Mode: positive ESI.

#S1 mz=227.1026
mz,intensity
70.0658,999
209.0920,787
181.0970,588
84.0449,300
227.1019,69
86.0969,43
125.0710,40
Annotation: C10H15N2O4+; most likely C10H14N2O4 as [M+H]+. No structure assigned. (p = 0.97). Retention 416 s.
Ranked candidates for C10H14N2O4 [M+H]+: Cyclo(Pro-Glu), O=C(O)CCC1NC(=O)C2CCCN2C1=O 58%; CC(C(=O)O)N1CC(=O)N2CCCC2C1=O 4%; none of these 38%
Peak formulas, by exact mass: 70.0658 = C4H8N+ (loss of C6H7NO4); 84.0449 = C4H6NO+ (loss of C6H9NO3); 86.0969 = C5H12N+ (loss of C5H3NO4); 125.0710 = C6H9N2O+ (loss of C4H6O3); 181.0970 = C9H13N2O2+ (loss of CH2O2); 209.0920 = C10H13N2O3+ (loss of H2O); 227.1019 = C10H15N2O4+ precursor

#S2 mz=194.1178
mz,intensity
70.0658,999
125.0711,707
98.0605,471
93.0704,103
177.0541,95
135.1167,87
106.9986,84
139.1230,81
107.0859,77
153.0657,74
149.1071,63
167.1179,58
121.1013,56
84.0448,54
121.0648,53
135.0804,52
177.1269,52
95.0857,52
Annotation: Composition C11H16NO2+; not identified further. (p = 0.95). Retention 961 s.
Peak formulas, by exact mass: 70.0658 = C4H8N+ (loss of C7H8O2); 84.0448 = C4H6NO+ (loss of C7H10O); 93.0704 = C7H9+ (loss of C4H7NO2); 95.0857 = C7H11+ (loss of C4H5NO2); 98.0605 = C5H8NO+ (loss of C6H8O); 107.0859 = C8H11+ (loss of C3H5NO2); 121.0648 = C8H9O+ (loss of C3H7NO); 121.1013 = C9H13+ (loss of C2H3NO2); 135.0804 = C9H11O+ (loss of C2H5NO); 135.1167 = C10H15+ (loss of CHNO2)

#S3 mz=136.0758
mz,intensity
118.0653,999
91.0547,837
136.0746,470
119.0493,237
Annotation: Composition C8H10NO+; not identified further. (p = 1.00). Retention 340 s.
Peak formulas, by exact mass: 91.0547 = C7H7+ (loss of CH3NO); 118.0653 = C8H8N+ (loss of H2O); 119.0493 = C8H7O+ (loss of NH3); 136.0746 = C8H10NO+ precursor

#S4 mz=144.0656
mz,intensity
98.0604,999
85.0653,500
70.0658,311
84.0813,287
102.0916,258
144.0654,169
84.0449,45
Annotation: Composition C6H10NO3+; not identified further. (p = 0.99). Retention 296 s.
Ranked candidates for C6H11NO4 [M+H-H2O]+: Aminoadipate, NC(CCCC(=O)O)C(=O)O 8%; 2-Amino-3-methylpentanedioic acid, CC(CC(=O)O)C(N)C(=O)O 5%; none of these 87%
Peak formulas, by exact mass: 70.0658 = C4H8N+ (loss of C2H2O3); 84.0449 = C4H6NO+ (loss of C2H4O2); 85.0653 = C5H9O+ (loss of CHNO2); 98.0604 = C5H8NO+ (loss of CH2O2); 144.0654 = C6H10NO3+ precursor

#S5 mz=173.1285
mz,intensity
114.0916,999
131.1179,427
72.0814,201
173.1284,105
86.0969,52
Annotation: Putatively N-(4-acetamidobutyl)acetamide (C8H16N2O2, [M+H]+): CC(=O)NCCCCNC(C)=O. Retention 312 s.
Peak formulas, by exact mass: 72.0814 = C4H10N+ (loss of C4H7NO2); 86.0969 = C5H12N+ (loss of C3H5NO2); 114.0916 = C6H12NO+ (piece *CCCCNC(C)=O); 131.1179 = C6H15N2O+ (loss of C2H2O); 173.1284 = C8H17N2O2+ precursor

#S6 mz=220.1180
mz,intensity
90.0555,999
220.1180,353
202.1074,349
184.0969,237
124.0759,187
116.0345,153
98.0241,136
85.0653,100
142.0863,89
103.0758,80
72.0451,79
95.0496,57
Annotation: Neutral formula C9H17NO5 ([M+H]+); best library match pantothenic acid, SMILES CC(C)(CO)C(O)C(=O)NCCC(=O)O. Retention 400 s.
Peak formulas, by exact mass: 72.0451 = C3H6NO+ (loss of C6H12O4); 85.0653 = C5H9O+ (loss of C4H9NO4); 90.0555 = C3H8NO2+ (loss of C6H10O3); 95.0496 = C6H7O+ (loss of C3H11NO4); 98.0241 = C4H4NO2+ (loss of C5H14O3); 103.0758 = C5H11O2+ (piece *C(O)C(C)(C)CO); 116.0345 = C4H6NO3+ (piece *C(=O)NCCC(=O)O); 124.0759 = C7H10NO+ (loss of C2H8O4); 142.0863 = C7H12NO2+ (loss of C2H6O3); 184.0969 = C9H14NO3+ (loss of 2 H2O); 202.1074 = C9H16NO4+ (loss of H2O); 220.1180 = C9H18NO5+ precursor

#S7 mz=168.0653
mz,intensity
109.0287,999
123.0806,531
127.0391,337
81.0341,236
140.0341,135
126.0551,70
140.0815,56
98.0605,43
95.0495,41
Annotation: Composition C8H10NO3+; not identified further. (p = 1.00). Retention 951 s.
Peak formulas, by exact mass: 81.0341 = C5H5O+ (loss of C3H5NO2); 95.0495 = C6H7O+ (loss of C2H3NO2); 98.0605 = C5H8NO+ (loss of C3H2O2); 109.0287 = C6H5O2+ (loss of C2H5NO); 126.0551 = C6H8NO2+ (loss of C2H2O); 127.0391 = C6H7O3+ (loss of C2H3N); 140.0341 = C6H6NO3+ (loss of C2H4)

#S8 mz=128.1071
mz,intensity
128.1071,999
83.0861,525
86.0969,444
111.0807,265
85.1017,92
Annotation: Composition C7H14NO+; not identified further. (p = 1.00). Retention 485 s.
Peak formulas, by exact mass: 83.0861 = C6H11+ (loss of CH3NO); 85.1017 = C6H13+ (loss of HNCO); 86.0969 = C5H12N+ (loss of C2H2O); 111.0807 = C7H11O+ (loss of NH3); 128.1071 = C7H14NO+ precursor

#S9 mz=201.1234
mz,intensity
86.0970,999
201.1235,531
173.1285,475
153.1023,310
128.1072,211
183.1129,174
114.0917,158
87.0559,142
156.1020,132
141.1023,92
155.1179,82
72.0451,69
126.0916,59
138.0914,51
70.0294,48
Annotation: Composition C9H17N2O3+; not identified further. (p = 1.00). Retention 344 s.
Peak formulas, by exact mass: 70.0294 = C3H4NO+ (loss of C6H13NO2); 72.0451 = C3H6NO+ (loss of C6H11NO2); 86.0970 = C5H12N+ (loss of C4H5NO3); 87.0559 = C3H7N2O+ (loss of C6H10O2); 114.0917 = C6H12NO+ (loss of C3H5NO2); 126.0916 = C7H12NO+ (loss of C2H5NO2); 128.1072 = C7H14NO+ (loss of C2H3NO2); 138.0914 = C8H12NO+ (loss of CH5NO2); 141.1023 = C7H13N2O+ (loss of C2H4O2); 153.1023 = C8H13N2O+ (loss of CH4O2); 155.1179 = C8H15N2O+ (loss of CH2O2); 156.1020 = C8H14NO2+ (loss of CH3NO); 173.1285 = C8H17N2O2+ (loss of CO); 183.1129 = C9H15N2O2+ (loss of H2O); 201.1235 = C9H17N2O3+ precursor

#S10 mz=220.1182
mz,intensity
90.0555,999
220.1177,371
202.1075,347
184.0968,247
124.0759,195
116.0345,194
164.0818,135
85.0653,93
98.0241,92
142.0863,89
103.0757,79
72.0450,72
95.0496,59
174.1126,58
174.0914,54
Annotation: Neutral formula C9H17NO5 ([M+H]+); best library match pantothenic acid, SMILES CC(C)(CO)C(O)C(=O)NCCC(=O)O. Retention 376 s.
Peak formulas, by exact mass: 72.0450 = C3H6NO+ (loss of C6H12O4); 85.0653 = C5H9O+ (loss of C4H9NO4); 90.0555 = C3H8NO2+ (loss of C6H10O3); 95.0496 = C6H7O+ (loss of C3H11NO4); 98.0241 = C4H4NO2+ (loss of C5H14O3); 103.0757 = C5H11O2+ (piece *C(O)C(C)(C)CO); 116.0345 = C4H6NO3+ (piece *C(=O)NCCC(=O)O); 124.0759 = C7H10NO+ (loss of C2H8O4); 142.0863 = C7H12NO2+ (loss of C2H6O3); 174.1126 = C8H16NO3+ (loss of CH2O2); 184.0968 = C9H14NO3+ (loss of 2 H2O); 202.1075 = C9H16NO4+ (loss of H2O); 220.1177 = C9H18NO5+ precursor

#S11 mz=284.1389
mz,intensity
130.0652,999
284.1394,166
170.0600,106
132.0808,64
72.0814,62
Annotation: Putatively cyclo(L-Trp-L-Pro) (C16H17N3O2, [M+H]+): O=C1NC(Cc2c[nH]c3ccccc23)C(=O)N2CCCC12 A positional isomer or stereoisomer could give the same spectrum. Retention 543 s.
Peak formulas, by exact mass: 130.0652 = C9H8N+ indolylmethyl (quinolinium); 132.0808 = C9H10N+ (piece *Cc1c[nH]c2ccccc12); 170.0600 = C11H8NO+ (loss of C5H10N2O); 284.1394 = C16H18N3O2+ precursor

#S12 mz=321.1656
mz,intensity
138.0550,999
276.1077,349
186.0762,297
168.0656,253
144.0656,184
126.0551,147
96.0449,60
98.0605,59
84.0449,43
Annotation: Composition C13H25N2O7+; not identified further. (p = 1.00). Retention 306 s.
Peak formulas, by exact mass: 84.0449 = C4H6NO+; 96.0449 = C5H6NO+; 98.0605 = C5H8NO+; 126.0551 = C6H8NO2+ (loss of C7H17NO5); 138.0550 = C7H8NO2+ (loss of C6H17NO5); 144.0656 = C6H10NO3+ (loss of C7H15NO4); 168.0656 = C8H10NO3+ (loss of C5H15NO4); 186.0762 = C8H12NO4+ (loss of C5H13NO3); 276.1077 = C11H18NO7+ (loss of C2H7N)

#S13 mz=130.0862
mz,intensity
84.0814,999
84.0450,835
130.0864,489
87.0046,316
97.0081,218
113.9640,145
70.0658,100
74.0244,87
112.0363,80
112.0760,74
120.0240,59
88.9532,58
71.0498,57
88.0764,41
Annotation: Composition C6H12NO2+; not identified further. (p = 1.00). Retention 960 s.
Peak formulas, by exact mass: 70.0658 = C4H8N+ (loss of C2H4O2); 71.0498 = C4H7O+ (loss of C2H5NO); 74.0244 = C2H4NO2+ (loss of C4H8); 84.0450 = C4H6NO+ (loss of C2H6O); 84.0814 = C5H10N+ (loss of CH2O2); 88.0764 = C4H10NO+ (loss of C2H2O); 112.0760 = C6H10NO+ (loss of H2O); 130.0864 = C6H12NO2+ precursor

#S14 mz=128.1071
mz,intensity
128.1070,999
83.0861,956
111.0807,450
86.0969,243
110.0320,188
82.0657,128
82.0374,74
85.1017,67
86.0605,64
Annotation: Composition C7H14NO+; not identified further. (p = 1.00). Retention 407 s.
Peak formulas, by exact mass: 82.0657 = C5H8N+ (loss of C2H6O); 83.0861 = C6H11+ (loss of CH3NO); 85.1017 = C6H13+ (loss of HNCO); 86.0605 = C4H8NO+ (loss of C3H6); 86.0969 = C5H12N+ (loss of C2H2O); 111.0807 = C7H11O+ (loss of NH3); 128.1070 = C7H14NO+ precursor

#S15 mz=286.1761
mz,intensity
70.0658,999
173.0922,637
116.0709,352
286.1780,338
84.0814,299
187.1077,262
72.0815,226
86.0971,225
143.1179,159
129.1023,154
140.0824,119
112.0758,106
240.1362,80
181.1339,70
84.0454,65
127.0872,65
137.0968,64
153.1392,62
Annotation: C13H24N3O4+; most likely C13H23N3O4 as [M+H]+. No structure assigned. (p = 0.93). Retention 308 s.
Ranked candidates for C13H23N3O4 [M+H]+: Ile-Gly-Pro, CCC(C)C(N)C(=O)NCC(=O)N1CCCC1C(=O)O 10%; CC(C)CC(N)C(=O)NCC(=O)N1CCCC1C(=O)O 8%; none of these 82%
Peak formulas, by exact mass: 70.0658 = C4H8N+; 72.0815 = C4H10N+; 84.0454 = C4H6NO+; 84.0814 = C5H10N+; 86.0971 = C5H12N+; 112.0758 = C6H10NO+ (loss of C7H14N2O3); 116.0709 = C5H10NO2+ (loss of C8H14N2O2); 127.0872 = C6H11N2O+ (loss of C7H13NO3); 129.1023 = C6H13N2O+ (loss of C7H11NO3); 137.0968 = C9H13O+ (loss of C4H11N3O3); 140.0824 = C6H10N3O+ (loss of C7H14O3); 143.1179 = C7H15N2O+ (loss of C6H9NO3); 153.1392 = C9H17N2+ (loss of C4H7NO4); 173.0922 = C7H13N2O3+ (loss of C6H11NO); 181.1339 = C10H17N2O+ (loss of C3H7NO3); 187.1077 = C8H15N2O3+ (loss of C5H9NO); 286.1780 = C13H24N3O4+ precursor

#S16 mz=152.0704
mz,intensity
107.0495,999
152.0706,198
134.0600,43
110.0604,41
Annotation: Composition C8H10NO2+; not identified further. (p = 1.00). Retention 408 s.
Peak formulas, by exact mass: 107.0495 = C7H7O+ (loss of CH3NO); 110.0604 = C6H8NO+ (loss of C2H2O); 134.0600 = C8H8NO+ (loss of H2O); 152.0706 = C8H10NO2+ precursor

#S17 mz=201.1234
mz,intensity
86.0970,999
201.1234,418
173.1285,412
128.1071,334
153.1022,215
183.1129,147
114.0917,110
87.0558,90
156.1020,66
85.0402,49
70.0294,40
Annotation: Composition C9H17N2O3+; not identified further. (p = 1.00). Retention 374 s.
Peak formulas, by exact mass: 70.0294 = C3H4NO+ (loss of C6H13NO2); 85.0402 = C3H5N2O+ (loss of C6H12O2); 86.0970 = C5H12N+ (loss of C4H5NO3); 87.0558 = C3H7N2O+ (loss of C6H10O2); 114.0917 = C6H12NO+ (loss of C3H5NO2); 128.1071 = C7H14NO+ (loss of C2H3NO2); 153.1022 = C8H13N2O+ (loss of CH4O2); 156.1020 = C8H14NO2+ (loss of CH3NO); 173.1285 = C8H17N2O2+ (loss of CO); 183.1129 = C9H15N2O2+ (loss of H2O); 201.1234 = C9H17N2O3+ precursor

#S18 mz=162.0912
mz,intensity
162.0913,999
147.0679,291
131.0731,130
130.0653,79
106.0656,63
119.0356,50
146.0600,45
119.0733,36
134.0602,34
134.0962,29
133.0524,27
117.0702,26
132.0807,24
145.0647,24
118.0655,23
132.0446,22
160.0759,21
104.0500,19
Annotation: Composition C10H12NO+; not identified further. (p = 0.99). Retention 481 s.
Peak formulas, by exact mass: 104.0500 = C7H6N+ (loss of C3H6O); 106.0656 = C7H8N+ (loss of C3H4O); 117.0702 = C9H9+ (loss of CH3NO); 118.0655 = C8H8N+ (loss of C2H4O); 119.0733 = C8H9N+•; 130.0653 = C9H8N+ (loss of CH4O); 131.0731 = C9H9N+•; 132.0446 = C8H6NO+ (loss of C2H6); 132.0807 = C9H10N+ (loss of CH2O); 134.0602 = C8H8NO+ (loss of C2H4); 134.0962 = C9H12N+ (loss of CO); 145.0647 = C10H9O+ (loss of NH3); 146.0600 = C9H8NO+ (loss of CH4); 147.0679 = C9H9NO+•; 162.0913 = C10H12NO+ precursor

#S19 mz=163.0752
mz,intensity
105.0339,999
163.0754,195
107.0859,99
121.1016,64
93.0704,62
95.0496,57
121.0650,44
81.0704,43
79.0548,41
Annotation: Composition C10H11O2+; not identified further. (p = 1.00). Retention 744 s.
Peak formulas, by exact mass: 79.0548 = C6H7+ (loss of C4H4O2); 81.0704 = C6H9+ (loss of C4H2O2); 93.0704 = C7H9+ (loss of C3H2O2); 95.0496 = C6H7O+ (loss of C4H4O); 105.0339 = C7H5O+ (loss of C3H6O); 107.0859 = C8H11+ (loss of C2O2); 121.0650 = C8H9O+ (loss of C2H2O); 163.0754 = C10H11O2+ precursor

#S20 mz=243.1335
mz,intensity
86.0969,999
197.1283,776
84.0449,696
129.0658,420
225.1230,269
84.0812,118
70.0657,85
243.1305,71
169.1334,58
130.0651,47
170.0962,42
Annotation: C11H19N2O4+; most likely C11H18N2O4 as [M+H]+. No structure assigned. Likely class: Carboxylic acids and derivatives. (p = 0.83). Retention 488 s.
Ranked candidates for C11H18N2O4 [M+H]+: 3-(5-butan-2-yl-3,6-dioxopiperazin-2-yl)propanoic acid, CCC(C)C1NC(=O)C(CCC(=O)O)NC1=O 4%; PyroglutamylIsoleucine, CCC(C)C(NC(=O)C1CCC(=O)N1)C(=O)O 4%; Pyroglutamylleucine, CC(C)CC(NC(=O)C1CCC(=O)N1)C(=O)O 4%; none of these 88%
Peak formulas, by exact mass: 70.0657 = C4H8N+ (loss of C7H11NO4); 84.0449 = C4H6NO+ (loss of C7H13NO3); 84.0812 = C5H10N+ (loss of C6H9NO4); 86.0969 = C5H12N+ (loss of C6H7NO4); 129.0658 = C5H9N2O2+ (loss of C6H10O2); 130.0651 = C9H8N+ (loss of C2H11NO4); 169.1334 = C9H17N2O+ (loss of C2H2O3); 197.1283 = C10H17N2O2+ (loss of CH2O2); 225.1230 = C11H17N2O3+ (loss of H2O)

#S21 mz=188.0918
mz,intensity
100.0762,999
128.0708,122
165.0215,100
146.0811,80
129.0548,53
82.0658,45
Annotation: C8H14NO4+; most likely C8H13NO4 as [M+H]+. No structure assigned. Likely class: Carboxylic acids and derivatives. (p = 0.71). Retention 688 s.
Ranked candidates for C8H13NO4 [M+H]+: 6-acetamido-2-oxohexanoic acid, CC(=O)NCCCCC(=O)C(=O)O 11%; 2-acetamido-6-oxohexanoic acid, CC(=O)NC(CCCC=O)C(=O)O 5%; none of these 84%
Peak formulas, by exact mass: 82.0658 = C5H8N+ (loss of C3H6O4); 100.0762 = C5H10NO+ (loss of C3H4O3); 128.0708 = C6H10NO2+ (loss of C2H4O2); 129.0548 = C6H9O3+ (loss of C2H5NO); 146.0811 = C6H12NO3+ (loss of C2H2O)

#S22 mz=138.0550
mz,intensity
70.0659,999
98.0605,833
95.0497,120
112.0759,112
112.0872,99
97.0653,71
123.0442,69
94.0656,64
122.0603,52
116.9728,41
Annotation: Composition C7H8NO2+; not identified further. (p = 0.99). Retention 427 s.
Peak formulas, by exact mass: 94.0656 = C6H8N+ (loss of CO2); 95.0497 = C6H7O+ (loss of HNCO)

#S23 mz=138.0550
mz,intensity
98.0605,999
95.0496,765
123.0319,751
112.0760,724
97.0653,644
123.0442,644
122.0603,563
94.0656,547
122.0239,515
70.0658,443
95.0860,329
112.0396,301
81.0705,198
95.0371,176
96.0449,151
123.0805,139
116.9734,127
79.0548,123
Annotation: Composition C7H8NO2+; not identified further. May be an in-source fragment. (p = 0.93). Retention 353 s.
Peak formulas, by exact mass: 79.0548 = C6H7+ (loss of CHNO2); 94.0656 = C6H8N+ (loss of CO2); 95.0371 = C5H5NO+•; 95.0496 = C6H7O+ (loss of HNCO); 96.0449 = C5H6NO+ (loss of C2H2O); 112.0396 = C5H6NO2+ (loss of C2H2); 122.0239 = C6H4NO2+ (loss of CH4); 123.0319 = C6H5NO2+•

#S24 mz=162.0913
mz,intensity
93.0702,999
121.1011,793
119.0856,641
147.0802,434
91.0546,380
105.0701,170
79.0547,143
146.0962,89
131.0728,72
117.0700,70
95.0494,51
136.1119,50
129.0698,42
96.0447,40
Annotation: Composition C10H12NO+; not identified further. (p = 1.00). Retention 511 s.
Peak formulas, by exact mass: 79.0547 = C6H7+ (loss of C4H5NO); 91.0546 = C7H7+ (loss of C3H5NO); 93.0702 = C7H9+ (loss of C3H3NO); 95.0494 = C6H7O+ (loss of C4H5N); 96.0447 = C5H6NO+ (loss of C5H6); 105.0701 = C8H9+ (loss of C2H3NO); 117.0700 = C9H9+ (loss of CH3NO); 119.0856 = C9H11+ (loss of HNCO)

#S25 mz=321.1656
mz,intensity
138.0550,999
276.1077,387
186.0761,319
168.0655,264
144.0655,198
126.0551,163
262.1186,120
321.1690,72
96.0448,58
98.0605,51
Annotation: Composition C13H25N2O7+; not identified further. Likely class: Organooxygen compounds. (p = 1.00). Retention 330 s.
Peak formulas, by exact mass: 96.0448 = C5H6NO+; 98.0605 = C5H8NO+; 126.0551 = C6H8NO2+ (loss of C7H17NO5); 138.0550 = C7H8NO2+ (loss of C6H17NO5); 144.0655 = C6H10NO3+ (loss of C7H15NO4); 168.0655 = C8H10NO3+ (loss of C5H15NO4); 186.0761 = C8H12NO4+ (loss of C5H13NO3); 276.1077 = C11H18NO7+ (loss of C2H7N); 321.1690 = C13H25N2O7+ precursor

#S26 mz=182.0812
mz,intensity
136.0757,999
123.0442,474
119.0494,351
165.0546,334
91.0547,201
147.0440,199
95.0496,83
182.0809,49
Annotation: Composition C9H12NO3+; not identified further. (p = 1.00). Retention 481 s.
Peak formulas, by exact mass: 91.0547 = C7H7+ (loss of C2H5NO3); 95.0496 = C6H7O+ (loss of C3H5NO2); 119.0494 = C8H7O+ (loss of CH5NO2); 123.0442 = C7H7O2+ (loss of C2H5NO); 136.0757 = C8H10NO+ (loss of CH2O2); 147.0440 = C9H7O2+ (loss of H2O + NH3); 165.0546 = C9H9O3+ (loss of NH3); 182.0809 = C9H12NO3+ precursor

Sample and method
Organism: Streptomyces cattleya
Instrument: Q Exactive
Genotype: wild type
Extract: methanol
Medium: R5A
Dataset: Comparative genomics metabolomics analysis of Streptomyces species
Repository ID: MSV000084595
